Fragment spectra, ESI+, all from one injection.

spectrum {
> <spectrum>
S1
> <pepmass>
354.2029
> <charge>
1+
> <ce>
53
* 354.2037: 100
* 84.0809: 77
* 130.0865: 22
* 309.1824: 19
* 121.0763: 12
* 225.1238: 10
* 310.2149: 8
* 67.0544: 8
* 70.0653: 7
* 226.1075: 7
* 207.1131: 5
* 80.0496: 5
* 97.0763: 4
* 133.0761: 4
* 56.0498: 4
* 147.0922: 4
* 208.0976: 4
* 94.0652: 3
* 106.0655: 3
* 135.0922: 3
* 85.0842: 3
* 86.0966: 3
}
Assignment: Peaks explained: 309.1824 C16H25N2O4+, 225.1238 C11H17N2O3+, 130.0865 C6H12NO2+, 121.0763 C7H9N2+, 84.0809 C5H10N+, 67.0544 C5H7+. Best ion formula, uncertain: C17H28N3O5+. RT = 1234 s

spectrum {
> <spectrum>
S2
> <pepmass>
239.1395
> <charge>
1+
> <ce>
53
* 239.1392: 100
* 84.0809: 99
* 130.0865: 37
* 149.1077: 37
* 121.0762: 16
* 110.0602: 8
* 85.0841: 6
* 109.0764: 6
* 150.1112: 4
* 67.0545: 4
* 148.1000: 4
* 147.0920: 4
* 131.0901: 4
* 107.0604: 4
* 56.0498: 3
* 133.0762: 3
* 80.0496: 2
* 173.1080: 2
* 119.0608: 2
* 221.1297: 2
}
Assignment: Fragments: 149.1077 C9H13N2+, 130.0865 C6H12NO2+, 121.0762 C7H9N2+, 110.0602 C6H8NO+, 109.0764 C6H9N2+, 84.0809 C5H10N+. C12H19N2O3+; most likely C12H18N2O3 as [M+H]+. No structure assigned. RT = 1236 s.
Candidates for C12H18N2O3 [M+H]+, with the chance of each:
  2-amino-6-(2-methyl-4-oxopyridin-1-yl)hexanoic acid, Cc1cc(=O)ccn1CCCCC(N)C(=O)O 0.19
  NC(CCCCNc1ccc(O)cc1)C(=O)O (in silico) 0.09
  none of these 0.72

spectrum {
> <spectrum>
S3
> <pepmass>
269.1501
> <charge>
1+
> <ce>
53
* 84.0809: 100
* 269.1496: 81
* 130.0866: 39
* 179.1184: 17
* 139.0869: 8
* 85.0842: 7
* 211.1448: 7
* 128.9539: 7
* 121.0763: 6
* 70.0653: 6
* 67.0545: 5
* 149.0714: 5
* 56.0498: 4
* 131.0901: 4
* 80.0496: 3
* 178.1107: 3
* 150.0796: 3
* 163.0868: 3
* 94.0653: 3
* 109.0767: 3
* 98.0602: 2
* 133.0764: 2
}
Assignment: The ion is C13H21N2O4+. Class: Carboxylic acids and derivatives. RT = 1236 s

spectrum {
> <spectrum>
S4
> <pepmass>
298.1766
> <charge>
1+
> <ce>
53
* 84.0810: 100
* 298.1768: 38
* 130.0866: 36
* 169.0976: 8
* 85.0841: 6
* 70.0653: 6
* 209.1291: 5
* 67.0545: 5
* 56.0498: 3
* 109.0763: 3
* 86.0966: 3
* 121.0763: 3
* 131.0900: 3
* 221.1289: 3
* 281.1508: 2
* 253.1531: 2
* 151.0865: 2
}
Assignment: Fragments: 169.0976 C8H13N2O2+, 130.0866 C6H12NO2+, 84.0810 C5H10N+. The ion is C14H24N3O4+. RT = 1236 s

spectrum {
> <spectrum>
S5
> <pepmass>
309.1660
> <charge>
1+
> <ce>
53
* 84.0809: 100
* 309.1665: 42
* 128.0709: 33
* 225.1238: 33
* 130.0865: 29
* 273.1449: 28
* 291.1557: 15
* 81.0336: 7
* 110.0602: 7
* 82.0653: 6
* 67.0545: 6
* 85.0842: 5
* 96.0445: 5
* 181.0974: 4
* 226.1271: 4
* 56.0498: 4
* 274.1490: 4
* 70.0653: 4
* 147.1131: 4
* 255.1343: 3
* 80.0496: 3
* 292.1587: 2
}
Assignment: Main product ions: 291.1557 C12H23N2O6+, 273.1449 C12H21N2O5+, 225.1238 C11H17N2O3+, 130.0865 C6H12NO2+, 128.0709 C6H10NO2+, 84.0809 C5H10N+. [M+H]+ of fructosyl-lysine (C12H24N2O7); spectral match. NC(CCCCNCC(=O)C(O)C(O)C(O)CO)C(=O)O. Compound class: Carboxylic acids and derivatives. RT = 1237 s

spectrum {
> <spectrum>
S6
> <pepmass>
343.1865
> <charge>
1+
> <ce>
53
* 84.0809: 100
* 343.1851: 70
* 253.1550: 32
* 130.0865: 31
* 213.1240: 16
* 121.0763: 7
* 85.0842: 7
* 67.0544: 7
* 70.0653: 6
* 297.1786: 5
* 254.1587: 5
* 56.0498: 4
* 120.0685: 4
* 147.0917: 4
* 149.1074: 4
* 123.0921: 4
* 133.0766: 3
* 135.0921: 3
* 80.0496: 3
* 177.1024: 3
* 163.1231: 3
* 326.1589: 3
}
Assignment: Main product ions: 253.1550 C13H21N2O3+, 84.0809 C5H10N+. Best formula C16H26N2O6 as [M+H]+; not identified further. RT = 1237 s

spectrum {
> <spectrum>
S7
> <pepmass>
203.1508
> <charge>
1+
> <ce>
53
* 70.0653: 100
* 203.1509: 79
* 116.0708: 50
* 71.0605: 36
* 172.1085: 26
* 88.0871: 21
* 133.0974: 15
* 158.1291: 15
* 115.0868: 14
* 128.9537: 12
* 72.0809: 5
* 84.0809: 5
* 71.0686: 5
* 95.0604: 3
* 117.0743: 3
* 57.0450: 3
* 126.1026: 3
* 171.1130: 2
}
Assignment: Assigned ions: 116.0708 C5H10NO2+, 70.0653 C4H8N+. Symmetric dimethylarginine, C8H18N4O2, [M+H]+, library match (level 2). SMILES CN=C(NC)NCCCC(N)C(=O)O The spectrum does not separate it from N,N-dimethylarginine (CN(C)C(=N)NCCCC(N)C(=O)O). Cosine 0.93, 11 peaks. RT = 1239 s

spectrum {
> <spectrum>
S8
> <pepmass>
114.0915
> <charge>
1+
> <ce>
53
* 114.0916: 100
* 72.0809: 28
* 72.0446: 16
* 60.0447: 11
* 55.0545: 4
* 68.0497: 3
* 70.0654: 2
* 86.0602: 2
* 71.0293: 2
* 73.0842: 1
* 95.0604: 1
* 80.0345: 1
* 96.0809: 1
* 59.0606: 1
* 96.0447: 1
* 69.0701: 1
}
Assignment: Assigned ions: 72.0809 C4H10N+, 72.0446 C3H6NO+. The ion is C6H12NO+. RT = 1240 s

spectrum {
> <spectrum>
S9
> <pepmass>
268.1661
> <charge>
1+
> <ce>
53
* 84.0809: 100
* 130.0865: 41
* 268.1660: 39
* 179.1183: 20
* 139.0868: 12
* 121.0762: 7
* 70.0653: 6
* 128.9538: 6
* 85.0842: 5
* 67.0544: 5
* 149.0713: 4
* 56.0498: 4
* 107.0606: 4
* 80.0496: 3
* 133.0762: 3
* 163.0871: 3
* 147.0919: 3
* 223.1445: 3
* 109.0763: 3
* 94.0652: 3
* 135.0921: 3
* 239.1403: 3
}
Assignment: Main product ions: 179.1183 C10H15N2O+, 130.0865 C6H12NO2+, 84.0809 C5H10N+. Best ion formula, uncertain: C13H22N3O3+. Class: Carboxylic acids and derivatives. RT = 1240 s

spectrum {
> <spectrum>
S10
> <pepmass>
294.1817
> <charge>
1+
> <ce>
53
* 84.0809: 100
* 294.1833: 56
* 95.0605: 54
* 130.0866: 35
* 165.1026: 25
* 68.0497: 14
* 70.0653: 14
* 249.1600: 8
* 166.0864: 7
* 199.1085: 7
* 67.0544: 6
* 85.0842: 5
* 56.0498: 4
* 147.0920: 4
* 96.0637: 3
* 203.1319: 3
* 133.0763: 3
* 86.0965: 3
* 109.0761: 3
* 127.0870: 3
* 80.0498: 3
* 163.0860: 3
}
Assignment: Fragments: 165.1026 C9H13N2O+, 130.0866 C6H12NO2+, 95.0605 C5H7N2+, 84.0809 C5H10N+. The ion is C15H24N3O3+. RT = 1240 s

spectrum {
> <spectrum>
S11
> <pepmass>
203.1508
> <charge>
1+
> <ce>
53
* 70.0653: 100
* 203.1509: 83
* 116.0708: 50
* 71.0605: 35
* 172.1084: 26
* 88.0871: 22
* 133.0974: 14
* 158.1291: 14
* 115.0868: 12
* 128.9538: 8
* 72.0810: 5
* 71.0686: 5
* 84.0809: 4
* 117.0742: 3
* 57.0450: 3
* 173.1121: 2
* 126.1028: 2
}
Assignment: Fragment formulas: 116.0708 C5H10NO2+, 70.0653 C4H8N+. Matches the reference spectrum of Symmetric dimethylarginine. Formula C8H18N4O2, ion [M+H]+, structure O=C(O)C(N)CCCNC(=NC)NC. The isomer N,N-dimethylarginine (CN(C)C(=N)NCCCC(N)C(=O)O) fits about as well. Class: Organic acids and derivatives / Carboxylic acids and derivatives. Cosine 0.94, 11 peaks. RT = 1240 s

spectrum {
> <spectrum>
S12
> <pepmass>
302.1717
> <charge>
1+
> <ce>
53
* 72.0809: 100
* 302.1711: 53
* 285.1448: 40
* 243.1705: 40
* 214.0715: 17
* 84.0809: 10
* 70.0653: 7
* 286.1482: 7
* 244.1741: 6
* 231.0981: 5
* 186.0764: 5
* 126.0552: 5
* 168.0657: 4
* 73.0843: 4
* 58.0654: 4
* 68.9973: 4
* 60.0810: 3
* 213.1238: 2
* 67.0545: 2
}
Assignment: Fragment formulas: 285.1448 C13H21N2O5+, 243.1705 C12H23N2O3+, 72.0809 C4H10N+. The ion is C13H24N3O5+. RT = 1241 s

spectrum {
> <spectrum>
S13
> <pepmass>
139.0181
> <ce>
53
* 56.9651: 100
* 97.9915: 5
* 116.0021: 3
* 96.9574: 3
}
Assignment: Unknown. RT = 1243 s

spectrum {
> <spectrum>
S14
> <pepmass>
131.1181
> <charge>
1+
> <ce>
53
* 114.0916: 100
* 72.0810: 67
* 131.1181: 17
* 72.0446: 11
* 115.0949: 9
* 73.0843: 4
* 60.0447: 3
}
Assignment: Losses: H3N (ammonia) to 114.0916. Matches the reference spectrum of N-acetylputrescine. Formula C6H14N2O, ion [M+H]+, structure C(CCN)CNC(C)=O. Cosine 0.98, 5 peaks. RT = 1243 s

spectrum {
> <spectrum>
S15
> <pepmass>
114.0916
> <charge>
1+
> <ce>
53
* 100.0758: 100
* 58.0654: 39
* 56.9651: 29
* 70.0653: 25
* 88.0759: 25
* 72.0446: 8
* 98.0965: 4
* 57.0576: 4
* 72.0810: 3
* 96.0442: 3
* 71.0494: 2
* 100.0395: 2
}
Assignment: Fragment formulas: 100.0758 C5H10NO+, 58.0654 C3H8N+. The ion is C6H12NO+. RT = 1243 s

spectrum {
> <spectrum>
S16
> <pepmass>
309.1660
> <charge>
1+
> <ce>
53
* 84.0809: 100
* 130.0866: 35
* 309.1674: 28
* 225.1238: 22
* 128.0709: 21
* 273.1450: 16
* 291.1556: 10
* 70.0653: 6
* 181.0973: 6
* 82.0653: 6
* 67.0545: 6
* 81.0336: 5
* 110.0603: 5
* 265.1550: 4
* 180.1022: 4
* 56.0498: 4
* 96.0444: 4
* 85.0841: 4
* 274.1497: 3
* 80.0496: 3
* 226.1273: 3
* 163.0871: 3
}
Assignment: Fragment formulas: 130.0866 C6H12NO2+, 84.0809 C5H10N+. C12H24N2O7, [M+H]+: fructosyl-lysine or an isomer (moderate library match). OC(C(=O)CNCCCCC(N)C(=O)O)C(O)C(O)CO. Compound class: Organic acids and derivatives > Carboxylic acids and derivatives. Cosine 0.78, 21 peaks. RT = 1244 s

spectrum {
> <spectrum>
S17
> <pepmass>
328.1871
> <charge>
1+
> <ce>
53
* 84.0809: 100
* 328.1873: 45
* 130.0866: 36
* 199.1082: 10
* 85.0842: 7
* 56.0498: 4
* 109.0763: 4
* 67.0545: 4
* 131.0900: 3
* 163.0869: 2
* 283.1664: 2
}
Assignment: Main product ions: 199.1082 C9H15N2O3+, 130.0866 C6H12NO2+, 84.0809 C5H10N+. Best ion formula, uncertain: C15H26N3O5+. Class: Carboxylic acids and derivatives. RT = 1245 s

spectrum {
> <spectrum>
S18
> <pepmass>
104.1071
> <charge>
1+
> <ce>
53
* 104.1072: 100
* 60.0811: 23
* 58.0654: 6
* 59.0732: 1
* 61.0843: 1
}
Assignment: Fragments: 60.0811 C3H10N+, 58.0654 C3H8N+. Best structure, with high confidence: Choline, C[N+](C)(C)CCO (C5H14NO, [M]+). Class: Organonitrogen compounds. RT = 1246 s.
Candidates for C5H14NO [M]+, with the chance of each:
  Choline, C[N+](C)(C)CCO 0.93
  none of these 0.07

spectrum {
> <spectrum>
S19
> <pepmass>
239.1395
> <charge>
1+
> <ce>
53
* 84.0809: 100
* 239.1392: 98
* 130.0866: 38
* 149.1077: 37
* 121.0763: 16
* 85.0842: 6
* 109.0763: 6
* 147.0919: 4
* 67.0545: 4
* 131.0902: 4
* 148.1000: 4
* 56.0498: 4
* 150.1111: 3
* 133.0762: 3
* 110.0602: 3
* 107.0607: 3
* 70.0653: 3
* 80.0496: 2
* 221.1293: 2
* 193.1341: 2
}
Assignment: Fragment formulas: 149.1077 C9H13N2+, 130.0866 C6H12NO2+, 84.0809 C5H10N+. C12H19N2O3+; most likely C12H18N2O3 as [M+H]+. No structure assigned. RT = 1248 s.
Candidates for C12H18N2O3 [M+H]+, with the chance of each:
  2-amino-6-(2-methyl-4-oxopyridin-1-yl)hexanoic acid, Cc1cc(=O)ccn1CCCCC(N)C(=O)O 0.19
  NC(CCCCNc1ccc(O)cc1)C(=O)O (in silico) 0.09
  none of these 0.72

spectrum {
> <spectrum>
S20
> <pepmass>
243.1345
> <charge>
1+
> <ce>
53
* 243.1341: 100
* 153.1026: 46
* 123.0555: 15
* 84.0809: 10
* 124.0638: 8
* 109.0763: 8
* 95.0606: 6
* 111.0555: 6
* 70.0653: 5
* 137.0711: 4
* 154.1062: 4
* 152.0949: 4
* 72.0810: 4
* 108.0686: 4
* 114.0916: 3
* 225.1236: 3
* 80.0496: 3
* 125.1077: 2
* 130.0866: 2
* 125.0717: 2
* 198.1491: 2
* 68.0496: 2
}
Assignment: Main product ions: 153.1026 C8H13N2O+, 123.0555 C6H7N2O+. The ion is C11H19N2O4+. RT = 1248 s

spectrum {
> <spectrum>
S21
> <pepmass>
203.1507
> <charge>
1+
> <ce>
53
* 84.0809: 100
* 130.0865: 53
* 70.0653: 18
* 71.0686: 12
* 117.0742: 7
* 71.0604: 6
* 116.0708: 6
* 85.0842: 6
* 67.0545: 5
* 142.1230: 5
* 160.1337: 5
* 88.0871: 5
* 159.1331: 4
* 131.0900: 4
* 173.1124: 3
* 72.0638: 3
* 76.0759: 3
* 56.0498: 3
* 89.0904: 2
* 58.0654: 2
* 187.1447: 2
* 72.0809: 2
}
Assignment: The ion is C8H19N4O2+. RT = 1251 s

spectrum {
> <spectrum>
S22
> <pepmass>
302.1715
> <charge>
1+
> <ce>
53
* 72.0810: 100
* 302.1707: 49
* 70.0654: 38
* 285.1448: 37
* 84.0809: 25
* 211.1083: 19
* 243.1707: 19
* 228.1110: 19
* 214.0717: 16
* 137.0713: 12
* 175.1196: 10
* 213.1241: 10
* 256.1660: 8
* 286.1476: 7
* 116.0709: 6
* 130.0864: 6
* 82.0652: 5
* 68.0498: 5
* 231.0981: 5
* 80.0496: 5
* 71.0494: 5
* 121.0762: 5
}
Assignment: The ion is C13H24N3O5+. RT = 1252 s

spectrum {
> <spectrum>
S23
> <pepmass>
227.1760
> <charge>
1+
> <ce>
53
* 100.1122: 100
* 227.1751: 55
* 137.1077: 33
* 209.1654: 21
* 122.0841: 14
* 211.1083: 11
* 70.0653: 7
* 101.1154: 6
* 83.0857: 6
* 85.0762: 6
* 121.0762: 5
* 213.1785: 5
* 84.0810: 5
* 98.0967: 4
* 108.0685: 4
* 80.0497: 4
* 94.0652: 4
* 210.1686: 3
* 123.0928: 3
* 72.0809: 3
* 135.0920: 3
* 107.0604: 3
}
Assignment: Fragments: 209.1654 C12H21N2O+, 137.1077 C8H13N2+, 100.1122 C6H14N+, 70.0653 C4H8N+. The ion is C12H23N2O2+. RT = 1252 s

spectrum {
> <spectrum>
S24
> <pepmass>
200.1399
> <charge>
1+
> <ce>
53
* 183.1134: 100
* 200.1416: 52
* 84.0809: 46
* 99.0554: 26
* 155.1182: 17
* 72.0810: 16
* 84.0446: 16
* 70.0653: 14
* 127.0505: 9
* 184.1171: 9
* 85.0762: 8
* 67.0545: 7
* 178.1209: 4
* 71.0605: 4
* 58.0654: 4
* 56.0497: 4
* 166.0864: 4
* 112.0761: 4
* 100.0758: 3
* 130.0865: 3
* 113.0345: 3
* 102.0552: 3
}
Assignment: Unknown. RT = 1254 s

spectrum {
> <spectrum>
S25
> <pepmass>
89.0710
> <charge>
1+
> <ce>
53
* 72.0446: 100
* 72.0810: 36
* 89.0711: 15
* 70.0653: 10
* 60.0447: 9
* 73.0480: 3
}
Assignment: C3H9N2O+; most likely C3H8N2O as [M+H]+. No structure assigned. RT = 1254 s.
Candidates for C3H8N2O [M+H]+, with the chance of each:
  beta-alaninamide, NCCC(N)=O 0.19
  none of these 0.81

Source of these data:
Species named by the depositors: Mus musculus
Acquired on: Thermo Q Exactive Orbitrap
Study design: Germ-free NOD mice were colonized with stool microbiota from human trial participants who did or did not respond to short-chain fatty acid biotherapy. Stool metabolomes of the pups were compared between mice receiving responder and non-responder microbiota.
Run details: material: Feces; chromatography: HILIC; Merck SeQuant ZIC-pHILIC (150 x 2.1mm,5um)
Dataset: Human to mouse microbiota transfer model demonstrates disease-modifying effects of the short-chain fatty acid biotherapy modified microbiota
